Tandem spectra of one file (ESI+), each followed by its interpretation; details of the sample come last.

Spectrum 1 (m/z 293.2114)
'275.2006': 100 (C18H27O2+ (loss of H2O))
'293.2101': 82 (C18H29O3+ (precursor))
'275.1646': 74
'257.1901': 66 (C18H25O+ (loss of 2 H2O))
'107.0856': 60 (C8H11+)
'95.0856': 56 (C7H11+)
'159.1170': 53 (C12H15+)
'133.1013': 51 (C10H13+)
'147.1168': 50 (C11H15+)
'119.0855': 48 (C9H11+)
'145.1013': 46 (C11H13+)
'121.1012': 43 (C9H13+)
'109.1012': 42 (C8H13+)
'173.1327': 42 (C13H17+)
'105.0699': 40 (C8H9+)
'81.0701': 39 (C6H9+)
'125.0963': 37 (C8H13O+)
'248.2087': 36
'247.1696': 34 (C16H23O2+ (loss of C2H6O))
'257.1539': 31
'149.0963': 31 (C10H13O+)
'93.0699': 31 (C7H9+)
-> The ion is C18H29O3+. Retention time: 553 s.

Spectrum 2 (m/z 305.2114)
'101.0598': 100 (C5H9O2+)
'269.1899': 69 (C19H25O+ (loss of 2 H2O))
'305.2101': 42 (C19H29O3+ (precursor))
'287.2007': 39 (C19H27O2+ (loss of H2O))
'217.1588': 24 (C15H21O+ (loss of C4H8O2))
'157.1013': 20 (C12H13+)
'185.0807': 19
'241.1952': 19 (C18H25+ (loss of CH2O2 + H2O))
'95.0856': 18 (C7H11+)
'185.0964': 17
'129.0182': 16
'83.0494': 15 (C5H7O+)
'121.1012': 15 (C9H13+)
'287.1645': 14
'185.1324': 13 (C14H17+)
'109.1013': 13 (C8H13+)
'259.1707': 12
'107.0857': 12 (C8H11+)
'213.1277': 11
'209.1334': 11 (C16H17+ (loss of C3H12O3))
'119.0854': 11 (C9H11+)
'133.1014': 11 (C10H13+)
-> The ion is C19H29O3+. Retention time: 556 s.

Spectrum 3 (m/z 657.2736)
'657.2729': 100 (C29H46NaO15+ (precursor))
'295.1153': 27 (C13H20NaO6+)
'281.0997': 26 (C12H18NaO6+)
'195.0628': 23 (C8H12NaO4+)
'381.1522': 20 (C17H26NaO8+)
'209.0784': 12 (C9H14NaO4+)
'467.1888': 12 (C21H32NaO10+)
'367.1365': 11 (C16H24NaO8+)
'213.0734': 10 (C8H14NaO5+)
'299.1104': 9 (C12H20NaO7+)
'399.1627': 9 (C17H28NaO9+)
'553.2252': 7 (C25H38NaO12+)
'485.1988': 7 (C21H34NaO11+)
'385.1460': 6 (C16H26NaO9+)
'571.2358': 5 (C25H40NaO13+ (loss of C4H6O2))
'313.1257': 5 (C13H22NaO7+)
'453.1738': 3 (C20H30NaO10+)
'471.1819': 3
'227.0893': 3 (C9H16NaO5+)
'127.0366': 1 (C4H8NaO3+)
'557.2183': 1
'109.0259': 1
-> Likely formula C29H46O15 ([M+Na]+, ion C29H46NaO15+). Class: Carboxylic acids and derivatives. Retention time: 556 s.
Structure candidates for C29H46O15 [M+Na]+, most likely first: COC(=O)CC(C)OC(=O)CC(C)OC(=O)CC(C)OC(=O)CC(C)OC(=O)CC(C)OC(=O)CC(C)OC(=O)CC(C)O (in silico), p=18% | none of these, p=82%

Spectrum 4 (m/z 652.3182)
'155.0704': 100 (C8H11O3+)
'83.0493': 46 (C5H7O+)
'87.0442': 26 (C4H7O2+)
'169.0860': 23 (C9H13O3+)
'173.0810': 20 (C8H13O4+)
'259.1178': 18 (C12H19O6+)
'101.0598': 11 (C5H9O2+)
'273.1338': 9 (C13H21O6+)
'241.1074': 8 (C12H17O5+)
'255.1229': 8 (C13H19O5+)
'345.1548': 8 (C16H25O8+)
'191.0915': 6 (C8H15O5+)
'359.1705': 6 (C17H27O8+)
'187.0965': 5 (C9H15O4+)
'277.1282': 5 (C12H21O7+)
'105.0547': 4 (C4H9O3+)
'363.1659': 2
'291.1436': 2
-> Likely formula C29H46O15 ([M+NH4]+, ion C29H50NO15+). Class: Carboxylic acids and derivatives. Retention time: 557 s.

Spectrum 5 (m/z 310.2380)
'275.2006': 100 (C18H27O2+ (loss of H2O + NH3))
'257.1901': 51 (C18H25O+ (loss of 2 H2O + NH3))
'293.2106': 29 (C18H29O3+ (loss of NH3))
'239.1795': 18 (C18H23+ (loss of H9NO3))
'159.1169': 18 (C12H15+)
'147.1168': 14 (C11H15+)
'173.1326': 14
'161.1325': 13 (C12H17+)
'199.1479': 11 (C15H19+)
'215.1433': 10 (C15H19O+ (loss of C3H13NO2))
'133.1011': 10 (C10H13+)
'145.1012': 10 (C11H13+)
'111.0787': 10
'197.1325': 10 (C15H17+)
'123.0787': 10
'131.0838': 9
'217.1589': 9 (C15H21O+ (loss of C3H11NO2))
'229.1951': 8 (C17H25+ (loss of CH7NO3))
'95.0838': 8
'163.1118': 7 (C11H15O+)
'109.0994': 7
'293.1758': 6
-> Likely formula C18H28O3 ([M+NH4]+, ion C18H32NO3+). Retention time: 558 s.
Structure candidates for C18H28O3 [M+NH4]+, most likely first: FA 18:4+1O, CCC=CCC1C(=O)C=CC1CCCCCCCC(=O)O, p=11% | none of these, p=89%

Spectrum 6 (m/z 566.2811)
'155.0703': 100 (C8H11O3+)
'87.0442': 28 (C4H7O2+)
'259.1176': 20 (C12H19O6+)
'173.0809': 19 (C8H13O4+)
'101.0598': 11 (C5H9O2+)
'291.1439': 11 (C13H23O7+)
'241.1071': 10 (C12H17O5+)
'119.0704': 10 (C5H11O3+)
'205.1071': 10 (C9H17O5+)
'345.1546': 7 (C16H25O8+)
'377.1810': 6 (C17H29O9+)
'187.0967': 5 (C9H15O4+)
'191.0913': 3
'273.1323': 2
-> Likely formula C25H40O13 ([M+NH4]+, ion C25H44NO13+). Class: Carboxylic acids and derivatives. Retention time: 559 s.
Structure candidates for C25H40O13 [M+NH4]+, most likely first: COC(=O)CC(C)OC(=O)CC(C)OC(=O)CC(C)OC(=O)CC(C)OC(=O)CC(C)OC(=O)CC(C)O (in silico), p=16% | none of these, p=84%

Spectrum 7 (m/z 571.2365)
'571.2353': 100 (C25H40NaO13+ (precursor))
'295.1153': 30 (C13H20NaO6+)
'281.0997': 21 (C12H18NaO6+)
'381.1519': 21 (C17H26NaO8+)
'195.0628': 19 (C8H12NaO4+)
'299.1101': 16 (C12H20NaO7+)
'385.1475': 15 (C16H26NaO9+)
'209.0785': 14 (C9H14NaO4+)
'467.1886': 13 (C21H32NaO10+)
'213.0734': 10 (C8H14NaO5+)
'471.1821': 6
'367.1373': 4 (C16H24NaO8+)
'115.0865': 3
'127.0366': 1
'81.0699': 1
'135.0800': 1
'109.0645': 1
'109.1012': 1
'95.0853': 1
'112.0755': 1
'121.1010': 1
'109.0261': 1
-> Likely formula C25H40O13 ([M+Na]+, ion C25H40NaO13+). Retention time: 559 s.
Structure candidates for C25H40O13 [M+Na]+, most likely first: COC(=O)CC(C)OC(=O)CC(C)OC(=O)CC(C)OC(=O)CC(C)OC(=O)CC(C)OC(=O)CC(C)O (in silico), p=18% | CCC(O)C(=O)OC(CC)C(=O)OC(CC)C(=O)OC(CC)C(=O)OC(CC)C(=O)OC(CC)C(=O)OC, p=4% | none of these, p=78%

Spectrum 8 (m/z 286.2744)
'268.2635': 100 (C17H34NO+ (loss of H2O))
'286.2755': 32 (C17H36NO2+ (precursor))
'86.0602': 27 (C4H8NO+)
'269.1749': 20
'100.0757': 10 (C5H10NO+)
'109.1013': 6 (C8H13+)
'251.1644': 6
'142.1227': 5 (C8H16NO+)
'209.1535': 4
'163.1480': 4
'121.1011': 4
'222.1936': 4
'95.0856': 4
'153.0909': 4
'85.1013': 4
'104.0707': 3
'107.0856': 3
'205.1590': 3
'123.1167': 3
'233.1539': 3
'135.1169': 3
'81.0701': 2
-> Likely formula C17H35NO2 ([M+H]+, ion C17H36NO2+). Retention time: 560 s.

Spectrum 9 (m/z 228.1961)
'95.0854': 100 (C7H11+)
'109.1011': 65 (C8H13+)
'175.1479': 60 (C13H19+ (loss of 2 H2O + NH3))
'81.0700': 42 (C6H9+)
'83.0856': 37 (C6H11+)
'97.1011': 27 (C7H13+)
'193.1585': 24 (C13H21O+ (loss of H2O + NH3))
'133.1010': 22 (C10H13+ (loss of C3H13NO2))
'119.0854': 18 (C9H11+)
'93.0698': 12 (C7H9+)
'147.1166': 12 (C11H15+ (loss of C2H11NO2))
'151.1480': 11 (C11H19+ (loss of C2H7NO2))
'111.0803': 10 (C7H11O+)
'228.1956': 10 (C13H26NO2+ (precursor))
'97.0647': 8 (C6H9O+)
'123.1166': 8 (C9H15+)
'137.0959': 8
'211.1690': 8 (C13H23O2+ (loss of NH3))
'107.0854': 7 (C8H11+)
'105.0698': 7 (C8H9+)
'149.1324': 7 (C11H17+ (loss of C2H9NO2))
'135.1166': 6 (C10H15+ (loss of C3H11NO2))
-> The ion is C13H26NO2+. Class: Fatty Acyls. Retention time: 561 s.

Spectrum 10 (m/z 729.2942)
'729.2936': 100 (C32H50NaO17+ (precursor))
'281.0996': 69 (C12H18NaO6+)
'195.0627': 41 (C8H12NaO4+)
'367.1364': 37 (C16H24NaO8+)
'453.1730': 22 (C20H30NaO10+)
'385.1469': 14 (C16H26NaO9+)
'299.1101': 14 (C12H20NaO7+)
'539.2099': 11 (C24H36NaO12+)
'471.1837': 11 (C20H32NaO11+)
'213.0734': 11 (C8H14NaO5+)
'557.2200': 7 (C24H38NaO13+)
'625.2468': 7 (C28H42NaO14+)
'643.2579': 5
-> Likely formula C32H50O17 ([M+Na]+, ion C32H50NaO17+). Class: Carboxylic acids and derivatives. Retention time: 562 s.
Structure candidates for C32H50O17 [M+Na]+, most likely first: CC(O)CC(=O)OC(C)CC(=O)OC(C)CC(=O)OC(C)CC(=O)OC(C)CC(=O)OC(C)CC(=O)OC(C)CC(=O)OC(C)CC(=O)O (in silico), p=23% | none of these, p=77%

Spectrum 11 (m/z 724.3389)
'155.0703': 100 (C8H11O3+)
'259.1177': 19 (C12H19O6+)
'87.0441': 18 (C4H7O2+)
'241.1070': 15 (C12H17O5+)
'173.0809': 14 (C8H13O4+)
'345.1543': 12 (C16H25O8+)
'191.0914': 5 (C8H15O5+)
'277.1282': 4 (C12H21O7+)
'431.1908': 3
'363.1651': 3
'327.1438': 3
'105.0547': 2
-> Likely formula C32H50O17 ([M+NH4]+, ion C32H54NO17+). Class: Carboxylic acids and derivatives. Retention time: 563 s.
Structure candidates for C32H50O17 [M+NH4]+, most likely first: CC(O)CC(=O)OC(C)CC(=O)OC(C)CC(=O)OC(C)CC(=O)OC(C)CC(=O)OC(C)CC(=O)OC(C)CC(=O)OC(C)CC(=O)O (in silico), p=24% | none of these, p=76%

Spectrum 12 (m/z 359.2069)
'157.0133': 100 (C6H5O5+)
'129.0183': 90 (C5H5O4+)
'185.0809': 47 (C9H13O4+)
'139.0026': 46
'341.1970': 25
'213.0757': 16 (C10H13O5+)
'183.0654': 11 (C9H11O4+)
'211.0604': 8
'95.0857': 5 (C7H11+)
'182.1538': 5
'111.0079': 5 (C5H3O3+)
'81.0701': 4 (C6H9+)
'267.1215': 4
'93.0701': 4 (C7H9+)
'109.1013': 4 (C8H13+)
'107.0859': 4
'105.0699': 4
'121.1008': 3
'133.1008': 3
'119.0857': 3
'175.0242': 3
'299.2009': 3
-> The ion is C18H31O7+. Retention time: 564 s.

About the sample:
Source given for the study: environmental samples
Instrument: Q Exactive
Study design: Non-targeted metabolomics of dissolved organic matter extracted from coral reef seawater in Curacao. The runs are environmental samples with blanks and a pooled QC, and no experimental groups are defined.
Preparation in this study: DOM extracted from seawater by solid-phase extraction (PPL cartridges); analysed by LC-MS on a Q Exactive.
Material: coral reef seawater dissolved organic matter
Setting: coral reef
Method: Q Exactive LC-MS
Extract: solid-phase extraction (PPL)
Data set: DOM - Curacao Coral Reef
Accession: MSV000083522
